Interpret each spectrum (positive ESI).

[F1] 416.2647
119.086 | 38 <C9H11+>; 175.076 | 50 <C11H11O2+>;
203.071 | 58 <C12H11O3+>; 313.180 | 100 <C20H25O3+ (loss of CH13NO4)>;
317.175 | 41 <C19H25O4+ (loss of C2H13NO3)>; 331.191 | 85 <C20H27O4+ (loss of CH11NO3)>;
345.207 | 45 <C21H29O4+ (loss of H9NO3)>; 363.179 | 53;
363.217 | 98 <C21H31O5+ (loss of 2 H2O + NH3)>; 381.195 | 53
Best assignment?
Likely formula C21H34O7 ([M+NH4]+, ion C21H38NO7+). (p = 0.96). RT 6.6 min.

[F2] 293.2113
93.070 | 10 <C7H9+>; 95.086 | 82 <C7H11+ (loss of C11H18O3)>;
107.086 | 10 <C8H11+ (loss of C10H18O3)>; 113.096 | 11 <C7H13O+ (loss of C11H16O2)>;
119.086 | 20 <C9H11+ (loss of C9H18O3)>; 133.101 | 13 <C10H13+ (loss of C8H16O3)>;
135.080 | 53 <C9H11O+ (loss of C9H18O2)>; 137.096 | 14 <C9H13O+ (loss of C9H16O2)>;
145.101 | 12 <C11H13+ (loss of C7H16O3)>; 293.211 | 100 <C18H29O3+ precursor>
Annotation?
Ion formula C18H29O3+; adduct and structure open. (p = 1.00). RT 6.9 min.

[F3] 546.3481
87.044 | 6 <C4H7O2+>; 89.060 | 40 <C4H9O2+>;
99.044 | 4 <C5H7O2+>; 103.039 | 2;
133.086 | 28 <C6H13O3+>; 141.091 | 100 <C8H13O2+>;
177.112 | 7 <C8H17O4+>; 182.154 | 2;
511.311 | 3
Best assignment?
Likely formula C24H48O12 ([M+NH4]+, ion C24H52NO12+). (p = 0.96). RT 5.5 min.

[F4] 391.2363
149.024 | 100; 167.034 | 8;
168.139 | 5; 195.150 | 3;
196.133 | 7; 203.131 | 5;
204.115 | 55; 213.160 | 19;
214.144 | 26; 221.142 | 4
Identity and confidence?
No confident match or formula. RT 7.7 min.

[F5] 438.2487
109.065 | 14 <C7H9O+>; 114.055 | 24;
206.118 | 19 <C12H16NO2+>; 357.170 | 15 <C21H25O5+ (loss of C2H11NO2)>;
385.204 | 14; 403.174 | 20;
403.213 | 27; 420.239 | 100 <C23H34NO6+ (loss of H2O)>;
421.177 | 15; 438.250 | 68 <C23H36NO7+ precursor>
What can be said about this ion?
Ion formula C23H36NO7+; adduct and structure open. (p = 0.96). RT 7.4 min.

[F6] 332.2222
81.070 | 20 <C6H9+>; 93.070 | 20 <C7H9+>;
96.081 | 28 <C6H10N+>; 105.070 | 25 <C8H9+>;
131.086 | 20 <C10H11+>; 143.086 | 19 <C11H11+ (loss of C9H19NO3)>;
145.101 | 26 <C11H13+ (loss of C9H17NO3)>; 157.101 | 28 <C12H13+ (loss of C8H17NO3)>;
246.149 | 26 <C15H20NO2+ (loss of C5H10O)>; 296.201 | 100 <C20H26NO+ (loss of 2 H2O)>
Annotation?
Ion formula C20H30NO3+; adduct and structure open. (p = 1.00). RT 7.6 min.

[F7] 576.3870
104.106 | 1; 184.074 | 2 <C10H11NNaO+>;
232.168 | 4 <C13H23NNaO+>; 235.131 | 2 <C12H20NaO3+>;
293.172 | 19 <C15H26NaO4+>; 306.204 | 6 <C16H29NNaO3+>;
416.277 | 1; 419.277 | 5 <C23H40NaO5+ (loss of C8H15NO2)>;
502.351 | 50 <C28H49NNaO5+ (loss of C3H6O2)>; 576.388 | 100 <C31H55NNaO7+ precursor>
Which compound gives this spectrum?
Likely formula C31H55NO7 ([M+Na]+, ion C31H55NNaO7+). (p = 0.94). RT 7.9 min.
Ranked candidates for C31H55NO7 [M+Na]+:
  0.06 CCC(=O)OC(CC(OC)C(C)CCC(OC(=O)C1CCCC1)C(C)C(OC)C(C)C=CN(C)C=O)C(C)C
  0.04 CCC(=O)OC(CC(OC)C(C)CCC(OC(=O)C(C)C)C(C)C(OC)C(C)C=CN1CCCC1=O)C(C)C
  0.90 other

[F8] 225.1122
107.086 | 15 <C8H11+ (loss of C4H6O4)>; 119.086 | 29 <C9H11+ (loss of C3H6O4)>;
133.101 | 17 <C10H13+ (loss of C2H4O4)>; 147.080 | 22 <C10H11O+ (loss of C2H6O3)>;
161.096 | 41 <C11H13O+ (loss of CH2O2 + H2O)>; 165.091 | 32 <C10H13O2+ (loss of C2H4O2)>;
179.107 | 100 <C11H15O2+ (loss of CH2O2)>; 189.091 | 34 <C12H13O2+ (loss of 2 H2O)>;
207.102 | 25 <C12H15O3+ (loss of H2O)>; 225.112 | 15 <C12H17O4+ precursor>
Best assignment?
Ion formula C12H17O4+; adduct and structure open. (p = 1.00). RT 5.5 min.

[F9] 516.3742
75.044 | 23 <C3H7O2+>; 89.060 | 42 <C4H9O2+>;
113.060 | 17 <C6H9O2+>; 115.075 | 32 <C6H11O2+>;
129.091 | 64 <C7H13O2+>; 133.086 | 65 <C6H13O3+>;
141.091 | 17 <C8H13O2+>; 155.107 | 100 <C9H15O2+>;
173.117 | 28 <C9H17O3+>; 191.128 | 22 <C9H19O4+>
Which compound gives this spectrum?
Likely formula C24H50O10 ([M+NH4]+, ion C24H54NO10+). (p = 0.95). RT 6.4 min.

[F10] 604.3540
87.044 | 16 <C4H7O2+>; 89.060 | 30 <C4H9O2+>;
99.044 | 6 <C5H7O2+>; 103.039 | 48 <C4H7O3+>;
129.091 | 5 <C7H13O2+>; 131.070 | 4 <C6H11O3+>;
133.086 | 22 <C6H13O3+>; 141.091 | 100 <C8H13O2+>;
147.065 | 6 <C6H11O4+>; 177.112 | 5 <C8H17O4+>
Identity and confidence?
Likely formula C26H50O14 ([M+NH4]+, ion C26H54NO14+). (p = 0.98). RT 5.7 min.

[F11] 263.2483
81.070 | 36 <C6H9+ (loss of C11H22N2)>; 84.081 | 88 <C5H10N+ (loss of C12H21N)>;
95.086 | 9 <C7H11+ (loss of C10H20N2)>; 98.096 | 30 <C6H12N+ (loss of C11H19N)>;
125.107 | 11 <C7H13N2+ (loss of C10H18)>; 127.123 | 20 <C7H15N2+ (loss of C10H16)>;
217.122 | 6; 245.118 | 6;
245.154 | 6; 263.248 | 100 <C17H31N2+ precursor>
Identity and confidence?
Ion formula C17H31N2+; adduct and structure open. (p = 0.99). RT 6.1 min.

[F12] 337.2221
89.060 | 60 <C4H9O2+>; 99.044 | 12 <C5H7O2+>;
133.086 | 20 <C6H13O3+>; 145.101 | 10 <C11H13+ (loss of C5H20O7)>;
169.123 | 100 <C10H17O2+ (loss of C6H16O5)>; 177.112 | 13 <C8H17O4+ (loss of C8H16O3)>;
273.149 | 16; 291.159 | 9;
301.144 | 14; 319.155 | 24
Best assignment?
Likely formula C16H32O7 ([M+H]+, ion C16H33O7+). (p = 0.90). RT 6.3 min.

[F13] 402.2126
85.029 | 40 <C4H5O2+>; 95.049 | 46 <C6H7O+>;
153.091 | 41 <C9H13O2+>; 167.070 | 40 <C9H11O3+>;
169.086 | 100 <C9H13O3+>; 199.096 | 46 <C10H15O4+>;
303.159 | 44 <C18H23O4+ (loss of CH9NO4)>; 321.170 | 40 <C18H25O5+ (loss of CH7NO3)>;
349.164 | 63 <C19H25O6+ (loss of 2 H2O + NH3)>; 367.175 | 65 <C19H27O7+ (loss of H2O + NH3)>
What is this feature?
Likely formula C19H28O8 ([M+NH4]+, ion C19H32NO8+). (p = 0.97). RT 6.0 min.

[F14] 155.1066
95.086 | 20 <C7H11+ (loss of C2H4O2)>; 97.065 | 47 <C6H9O+ (loss of C3H6O)>;
109.101 | 2; 113.096 | 100 <C7H13O+ (loss of C2H2O)>;
137.096 | 3; 155.107 | 13 <C9H15O2+ precursor>
Annotation?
Ion formula C9H15O2+; adduct and structure open. (p = 1.00). RT 7.8 min.

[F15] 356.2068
257.154 | 26 <C17H21O2+ (loss of CH9NO4)>; 275.128 | 36 <C16H19O4+ (loss of C2H11NO2)>;
275.164 | 38 <C17H23O3+ (loss of CH7NO3)>; 293.138 | 40 <C16H21O5+ (loss of C2H9NO)>;
303.123 | 25; 303.159 | 62 <C18H23O4+ (loss of 2 H2O + NH3)>;
321.133 | 62; 321.170 | 100 <C18H25O5+ (loss of H2O + NH3)>;
339.144 | 51; 339.181 | 47 <C18H27O6+ (loss of NH3)>
Identity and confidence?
Likely formula C18H26O6 ([M+NH4]+, ion C18H30NO6+). (p = 0.93). RT 6.0 min.

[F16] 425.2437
165.103 | 11 <C9H13N2O+>; 175.075 | 4;
201.091 | 5 <C13H13O2+>; 203.118 | 100 <C12H15N2O+>;
205.122 | 4; 217.123 | 28 <C14H17O2+>;
243.138 | 55 <C16H19O2+ (loss of C9H14N2O2)>; 261.149 | 25 <C16H21O3+ (loss of C9H12N2O)>;
407.234 | 14 <C25H31N2O3+ (loss of H2O)>; 425.246 | 10 <C25H33N2O4+ precursor>
Which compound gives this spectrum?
Ion formula C25H33N2O4+; adduct and structure open. (p = 0.99). RT 6.1 min.

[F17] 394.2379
197.120 | 10 <C14H15N+•>; 211.135 | 3;
212.144 | 100 <C15H18N+ (loss of C10H14O3)>; 224.144 | 5 <C16H18N+ (loss of C9H14O3)>;
359.149 | 2; 359.186 | 2;
376.227 | 8 <C25H30NO2+ (loss of H2O)>; 377.159 | 3;
394.238 | 10 <C25H32NO3+ precursor>
Identity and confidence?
Likely formula C25H31NO3 ([M+H]+, ion C25H32NO3+). (p = 0.72). RT 6.6 min.

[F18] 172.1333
81.070 | 5 <C6H9+ (loss of C3H9NO2)>; 83.086 | 4 <C6H11+ (loss of C3H7NO2)>;
91.054 | 4; 95.086 | 7 <C7H11+ (loss of C2H7NO2)>;
109.101 | 100 <C8H13+ (loss of CH5NO2)>; 111.080 | 4;
119.086 | 8 <C9H11+ (loss of 2 H2O + NH3)>; 137.096 | 7 <C9H13O+ (loss of H2O + NH3)>;
155.107 | 21 <C9H15O2+ (loss of NH3)>; 172.133 | 3 <C9H18NO2+ precursor>
Which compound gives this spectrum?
Likely formula C9H14O2 ([M+NH4]+, ion C9H18NO2+). (p = 0.83). RT 5.7 min.

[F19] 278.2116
135.117 | 7 <C10H15+ (loss of C7H13NO2)>; 137.133 | 5 <C10H17+ (loss of C7H11NO2)>;
145.101 | 6 <C11H13+ (loss of C6H15NO2)>; 151.112 | 8 <C10H15O+ (loss of C7H13NO)>;
161.133 | 10 <C12H17+ (loss of C5H11NO2)>; 201.164 | 12 <C15H21+ (loss of C2H7NO2)>;
219.175 | 17 <C15H23O+ (loss of C2H5NO)>; 236.201 | 33 <C15H26NO+ (loss of C2H2O)>;
261.149 | 7; 278.212 | 100 <C17H28NO2+ precursor>
What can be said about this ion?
Likely formula C17H27NO2 ([M+H]+, ion C17H28NO2+). (p = 0.90). RT 7.9 min.

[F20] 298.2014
99.044 | 52 <C5H7O2+ (loss of C11H21NO2)>; 107.086 | 92 <C8H11+ (loss of C8H17NO4)>;
119.086 | 47 <C9H11+ (loss of C7H17NO4)>; 139.075 | 54 <C8H11O2+ (loss of C8H17NO2)>;
145.101 | 77 <C11H13+ (loss of C5H15NO4)>; 163.112 | 65 <C11H15O+ (loss of C5H13NO3)>;
175.148 | 48 <C13H19+ (loss of C3H9NO4)>; 203.143 | 88 <C14H19O+ (loss of C2H9NO3)>;
221.154 | 67 <C14H21O2+ (loss of C2H7NO2)>; 263.164 | 100 <C16H23O3+ (loss of H2O + NH3)>
What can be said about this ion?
Ion formula C16H28NO4+; adduct and structure open. (p = 1.00). RT 7.7 min.

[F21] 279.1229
97.065 | 27 <C6H9O+ (loss of C9H10O4)>; 141.055 | 58 <C7H9O3+ (loss of C8H10O2)>;
149.060 | 28 <C9H9O2+ (loss of C6H10O3)>; 187.112 | 25 <C13H15O+ (loss of C2H4O4)>;
193.050 | 35 <C10H9O4+ (loss of C5H10O)>; 215.107 | 99 <C14H15O2+ (loss of CH2O2 + H2O)>;
233.117 | 75 <C14H17O3+ (loss of CH2O2)>; 243.102 | 70 <C15H15O3+ (loss of 2 H2O)>;
261.113 | 100 <C15H17O4+ (loss of H2O)>; 279.123 | 48 <C15H19O5+ precursor>
What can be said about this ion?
Ion formula C15H19O5+; adduct and structure open. (p = 1.00). RT 6.3 min.

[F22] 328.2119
125.096 | 33 <C8H13O+>; 155.107 | 100 <C9H15O2+ (loss of C8H15NO3)>;
209.117 | 40 <C12H17O3+ (loss of C5H13NO2)>; 233.118 | 22 <C14H17O3+ (loss of C3H13NO2)>;
247.133 | 24 <C15H19O3+ (loss of C2H11NO2)>; 261.149 | 22 <C16H21O3+ (loss of CH9NO2)>;
265.144 | 28 <C15H21O4+ (loss of C2H9NO)>; 293.139 | 53;
293.175 | 86 <C17H25O4+ (loss of H2O + NH3)>; 311.149 | 31
What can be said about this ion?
Likely formula C17H26O5 ([M+NH4]+, ion C17H30NO5+). (p = 0.96). RT 6.5 min.

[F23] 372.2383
91.054 | 35 <C7H7+>; 119.086 | 34 <C9H11+>;
133.101 | 31 <C10H13+>; 157.101 | 42 <C12H13+>;
161.096 | 30 <C11H13O+>; 175.112 | 37 <C12H15O+ (loss of C7H19NO5)>;
227.143 | 35 <C16H19O+ (loss of C3H15NO5)>; 267.159 | 100 <C15H23O4+ (loss of C4H11NO2)>;
319.191 | 34 <C19H27O4+ (loss of 2 H2O + NH3)>; 337.202 | 48 <C19H29O5+ (loss of H2O + NH3)>
Identity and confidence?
Ion formula C19H34NO6+; adduct and structure open. (p = 0.98). RT 7.1 min.

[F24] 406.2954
93.070 | 4 <C7H9+>; 95.086 | 4 <C7H11+>;
135.117 | 3 <C10H15+>; 158.081 | 7 <C7H12NO3+>;
180.138 | 7 <C11H18NO+>; 184.097 | 3 <C9H14NO3+>;
256.155 | 14 <C13H22NO4+ (loss of C11H18)>; 312.269 | 3 <C22H34N+ (loss of C2H6O4)>;
388.285 | 21 <C24H38NO3+ (loss of H2O)>; 406.296 | 100 <C24H40NO4+ precursor>
Identity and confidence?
Ion formula C24H40NO4+; adduct and structure open. (p = 1.00). RT 6.7 min.

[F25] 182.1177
87.055 | 2; 97.076 | 4;
105.070 | 6 <C8H9+ (loss of C2H7NO2)>; 107.073 | 3;
122.097 | 10 <C8H12N+ (loss of C2H4O2)>; 132.081 | 13 <C9H10N+ (loss of CH6O2)>;
140.082 | 3; 150.092 | 100 <C9H12NO+ (loss of CH4O)>;
182.118 | 90 <C10H16NO2+ precursor>
Best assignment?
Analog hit: 5-acetyl-2,6-dimethyl-2,3-dihydro-1H-pyridin-4-one | CC(=O)C1=C(C)NC(C)CC1=O | [M+H]+ | delta +14.0157 | +CH2. Ion C10H16NO2+, neutral C10H15NO2. Treat the relationship as a lead only. RT 5.8 min.

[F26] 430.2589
84.081 | 6 <C5H10N+>; 91.054 | 8 <C7H7+>;
93.070 | 17 <C7H9+>; 110.097 | 16 <C7H12N+>;
121.065 | 10 <C8H9O+>; 131.086 | 13 <C10H11+>;
159.081 | 12 <C11H11O+>; 183.117 | 7 <C14H15+>;
218.190 | 8 <C15H24N+>; 430.258 | 100 <C25H36NO5+ precursor>
What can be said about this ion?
Ion formula C25H36NO5+; adduct and structure open. (p = 0.97). RT 6.5 min.

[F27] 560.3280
87.044 | 17 <C4H7O2+>; 89.060 | 28 <C4H9O2+>;
99.044 | 5 <C5H7O2+>; 103.039 | 47 <C4H7O3+>;
117.055 | 5 <C5H9O3+>; 127.076 | 5 <C7H11O2+>;
133.086 | 20 <C6H13O3+>; 141.091 | 100 <C8H13O2+>;
147.065 | 4 <C6H11O4+>; 177.112 | 5 <C8H17O4+>
Best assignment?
Likely formula C24H46O13 ([M+NH4]+, ion C24H50NO13+). (p = 0.98). RT 5.6 min.

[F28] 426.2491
95.049 | 53 <C6H7O+>; 121.065 | 100 <C8H9O+>;
131.086 | 34 <C10H11+>; 149.096 | 38 <C10H13O+>;
169.086 | 49 <C9H13O3+>; 217.122 | 40 <C14H17O2+>;
355.192 | 33; 373.203 | 62;
391.176 | 30; 391.215 | 27
What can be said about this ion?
Likely formula C22H32O7 ([M+NH4]+, ion C22H36NO7+). (p = 0.97). RT 6.7 min.

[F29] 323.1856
83.049 | 38 <C5H7O+>; 99.044 | 53 <C5H7O2+>;
107.086 | 37 <C8H11+>; 109.065 | 46 <C7H9O+>;
121.101 | 37 <C9H13+>; 287.165 | 76 <C18H23O3+ (loss of 2 H2O)>;
288.167 | 38; 305.175 | 92 <C18H25O4+ (loss of H2O)>;
306.178 | 46; 323.186 | 100 <C18H27O5+ precursor>
Annotation?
Likely formula C18H26O5 ([M+H]+, ion C18H27O5+). (p = 0.83). RT 7.0 min.
Ranked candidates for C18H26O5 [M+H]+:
  0.11 C=CCCC1C(=O)OC2OC3(C)CCC4C(C)CCC1C24OO3
  0.89 other

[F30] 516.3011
87.044 | 6 <C4H7O2+>; 89.060 | 8 <C4H9O2+>;
99.044 | 6 <C5H7O2+>; 103.039 | 28 <C4H7O3+>;
115.076 | 6 <C6H11O2+>; 117.055 | 10 <C5H9O3+>;
127.076 | 17 <C7H11O2+>; 133.086 | 7 <C6H13O3+>;
141.091 | 100 <C8H13O2+>; 480.199 | 4
Which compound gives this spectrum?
Likely formula C22H42O12 ([M+NH4]+, ion C22H46NO12+). (p = 0.92). RT 5.8 min.

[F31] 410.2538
99.044 | 49 <C5H7O2+>; 113.060 | 53 <C6H9O2+>;
155.107 | 63 <C9H15O2+>; 329.175 | 49 <C20H25O4+ (loss of C2H11NO2)>;
347.185 | 100 <C20H27O5+ (loss of C2H9NO)>; 357.207 | 53 <C22H29O4+ (loss of 2 H2O + NH3)>;
361.165 | 46; 375.180 | 94;
375.218 | 48; 393.191 | 96
Best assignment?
Likely formula C22H32O6 ([M+NH4]+, ion C22H36NO6+). (p = 0.93). RT 7.9 min.

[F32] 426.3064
81.070 | 6 <C6H9+>; 89.060 | 51 <C4H9O2+>;
93.070 | 6 <C7H9+>; 99.044 | 11 <C5H7O2+>;
133.086 | 48 <C6H13O3+>; 135.117 | 12 <C10H15+>;
197.154 | 100 <C12H21O2+>; 239.149 | 35 <C10H23O6+ (loss of C10H21NO2)>;
391.174 | 9; 391.213 | 7
Best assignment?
Likely formula C20H40O8 ([M+NH4]+, ion C20H44NO8+). (p = 0.95). RT 7.6 min.

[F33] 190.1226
86.060 | 1 <C4H8NO+ (loss of C8H8)>; 91.054 | 28 <C7H7+ (loss of C5H9NO)>;
98.060 | 5 <C5H8NO+ (loss of C7H8)>; 105.070 | 1 <C8H9+ (loss of C4H7NO)>;
129.070 | 5 <C10H9+ (loss of C2H7NO)>; 131.086 | 12 <C10H11+ (loss of C2H5NO)>;
145.101 | 7 <C11H13+ (loss of CH3NO)>; 155.086 | 5 <C12H11+ (loss of H2O + NH3)>;
173.096 | 7 <C12H13O+ (loss of NH3)>; 190.122 | 100 <C12H16NO+ precursor>
Identity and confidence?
Likely formula C12H15NO ([M+H]+, ion C12H16NO+). (p = 0.96). RT 6.4 min.

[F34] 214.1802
81.070 | 51 <C6H9+ (loss of C6H15NO2)>; 95.086 | 49 <C7H11+ (loss of C5H13NO2)>;
100.112 | 19 <C6H14N+ (loss of C6H10O2)>; 105.070 | 17 <C8H9+ (loss of C4H15NO2)>;
119.085 | 19 <C9H11+ (loss of C3H13NO2)>; 121.101 | 20 <C9H13+ (loss of C3H11NO2)>;
147.117 | 35 <C11H15+ (loss of CH9NO2)>; 182.154 | 28 <C11H20NO+ (loss of CH4O)>;
197.154 | 21 <C12H21O2+ (loss of NH3)>; 214.180 | 100 <C12H24NO2+ precursor>
What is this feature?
Ion formula C12H24NO2+; adduct and structure open. (p = 1.00). RT 7.6 min.

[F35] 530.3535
89.060 | 44 <C4H9O2+>; 99.044 | 10 <C5H7O2+>;
107.085 | 8 <C8H11+>; 109.101 | 7 <C8H13+>;
125.096 | 7 <C8H13O+>; 133.086 | 27 <C6H13O3+>;
155.107 | 11 <C9H15O2+>; 169.122 | 100 <C10H17O2+>;
177.112 | 7 <C8H17O4+>; 530.347 | 12
Which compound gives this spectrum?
Likely formula C24H48O11 ([M+NH4]+, ion C24H52NO11+). Likely class: Fatty Acyls. (p = 0.96). RT 6.7 min.

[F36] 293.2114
95.086 | 77 <C7H11+ (loss of C11H18O3)>; 107.086 | 11 <C8H11+ (loss of C10H18O3)>;
113.096 | 11 <C7H13O+ (loss of C11H16O2)>; 119.086 | 21 <C9H11+ (loss of C9H18O3)>;
133.101 | 14 <C10H13+ (loss of C8H16O3)>; 135.080 | 49 <C9H11O+ (loss of C9H18O2)>;
137.096 | 12 <C9H13O+ (loss of C9H16O2)>; 145.101 | 11 <C11H13+ (loss of C7H16O3)>;
275.201 | 14 <C18H27O2+ (loss of H2O)>; 293.211 | 100 <C18H29O3+ precursor>
Identity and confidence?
Level 3: related to the [M+H]+ ion of Isopetasol, CC(C)=C1CC2(C)C(=CC1=O)CCC(O)C2C, with +C3H6O (+58.0419 Da). Likely C18H28O3, observed as [M+H]+. The formula is firmer than the structure. RT 7.9 min.

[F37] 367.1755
99.044 | 50 <C5H7O2+>; 145.101 | 48 <C11H13+>;
243.138 | 65 <C16H19O2+ (loss of C3H8O5)>; 253.123 | 57 <C17H17O2+ (loss of C2H10O5)>;
271.133 | 100 <C17H19O3+ (loss of C2H8O4)>; 299.128 | 91 <C18H19O4+ (loss of CH8O3)>;
317.139 | 56 <C18H21O5+ (loss of CH6O2)>; 332.156 | 60;
349.164 | 54; 350.167 | 72
Identity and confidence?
Likely formula C19H26O7 ([M+H]+, ion C19H27O7+). (p = 0.96). RT 6.4 min.

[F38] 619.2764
315.134 | 4 <C17H19N2O4+>; 317.148 | 4;
348.171 | 5 <C21H22N3O2+>; 406.176 | 7 <C23H24N3O4+>;
407.184 | 7 <C23H25N3O4+•>; 434.207 | 4 <C25H28N3O4+ (loss of C8H11NO4)>;
436.224 | 62 <C25H30N3O4+ (loss of C8H9NO4)>; 480.213 | 31 <C26H30N3O6+ (loss of C7H9NO2)>;
601.266 | 19 <C33H37N4O7+ (loss of H2O)>; 619.277 | 100 <C33H39N4O8+ precursor>
Best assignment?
Likely formula C33H38N4O8 ([M+H]+, ion C33H39N4O8+). Likely class: Tetrapyrroles and derivatives. (p = 0.93). RT 6.1 min.

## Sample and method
Source given for the study: Ocean Environmental Samples
MS platform: Q Exactive
Method: Q Exactive
Data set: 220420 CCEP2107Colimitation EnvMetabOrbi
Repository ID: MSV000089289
